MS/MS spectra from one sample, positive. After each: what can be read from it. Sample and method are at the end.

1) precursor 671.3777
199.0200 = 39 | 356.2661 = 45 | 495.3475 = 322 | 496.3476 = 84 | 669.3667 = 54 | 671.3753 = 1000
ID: Unknown. RT = 5.2 min

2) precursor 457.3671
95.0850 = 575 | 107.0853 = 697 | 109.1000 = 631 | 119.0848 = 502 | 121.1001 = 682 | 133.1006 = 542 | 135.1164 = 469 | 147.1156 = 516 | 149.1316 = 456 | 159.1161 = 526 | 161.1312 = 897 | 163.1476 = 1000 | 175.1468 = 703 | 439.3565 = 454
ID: C30H49O3+; most likely C30H48O3 as [M+H]+. No structure assigned. Estimated probability 0.76. RT = 5.6 min.
Fragment ions: m/z 95.0850 C7H11+; m/z 107.0853 C8H11+; m/z 109.1000 C8H13+; m/z 119.0848 C9H11+; m/z 121.1001 C9H13+; m/z 133.1006 C10H13+; m/z 135.1164 C10H15+; m/z 147.1156 C11H15+; m/z 149.1316 C11H17+; m/z 159.1161 C12H15+; m/z 161.1312 C12H17+; m/z 163.1476 C12H19+; m/z 175.1468 C13H19+; m/z 439.3565 C30H47O2+

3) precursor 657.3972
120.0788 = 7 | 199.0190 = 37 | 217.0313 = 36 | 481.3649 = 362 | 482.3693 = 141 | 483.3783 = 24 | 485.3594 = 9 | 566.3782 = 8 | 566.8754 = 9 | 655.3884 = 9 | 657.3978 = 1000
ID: C36H58NaO9+; most likely C36H58O9 as [M+Na]+. No structure assigned. Estimated probability 0.97. RT = 5.8 min.
Fragment ions: m/z 199.0190 C6H8NaO6+; m/z 217.0313 C6H10NaO7+; m/z 657.3978 C36H58NaO9+ precursor

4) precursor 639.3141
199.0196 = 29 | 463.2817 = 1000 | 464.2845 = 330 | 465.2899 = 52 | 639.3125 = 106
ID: C34H48NaO10+; most likely C34H48O10 as [M+Na]+. No structure assigned. Estimated probability 0.99. RT = 6.4 min

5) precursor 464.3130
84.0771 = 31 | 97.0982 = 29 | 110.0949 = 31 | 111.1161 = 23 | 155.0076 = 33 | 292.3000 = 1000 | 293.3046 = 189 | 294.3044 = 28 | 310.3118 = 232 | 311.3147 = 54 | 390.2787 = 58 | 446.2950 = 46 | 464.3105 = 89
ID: Lipid LPE O-18:2 (C23H46NO6P, [M+H]+), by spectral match. Belongs to ether lysophosphatidylethanolamine. RT = 6.7 min.
Fragment ions: m/z 292.3000 C20H38N+; m/z 464.3105 C23H47NO6P+ precursor

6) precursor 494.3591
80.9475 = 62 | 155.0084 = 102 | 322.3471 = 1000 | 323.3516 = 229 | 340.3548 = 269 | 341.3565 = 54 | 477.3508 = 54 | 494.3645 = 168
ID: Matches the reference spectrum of LPE O-20:1: C25H52NO6P, ion [M+H]+. (ether lysophosphatidylethanolamine). RT = 7.9 min.
Fragment ions: m/z 322.3471 C22H44N+; m/z 340.3548 C22H46NO+

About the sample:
Organism: Mus musculus
MS platform: maXis
Study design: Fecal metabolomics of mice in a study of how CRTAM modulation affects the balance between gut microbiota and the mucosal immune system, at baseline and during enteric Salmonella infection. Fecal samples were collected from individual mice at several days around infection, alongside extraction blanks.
This injection: time: day 15; treatment: Salmonella infection; method: C18 reverse phase, positive ESI, Bruker maXis Impact; material: feces; extract: 50% methanol; sex: female; health: unhealthy (Salmonella infected)
Dataset: SEED - Mouse Fecal Samples
Tags: mouse, fecal, CMI, SEED
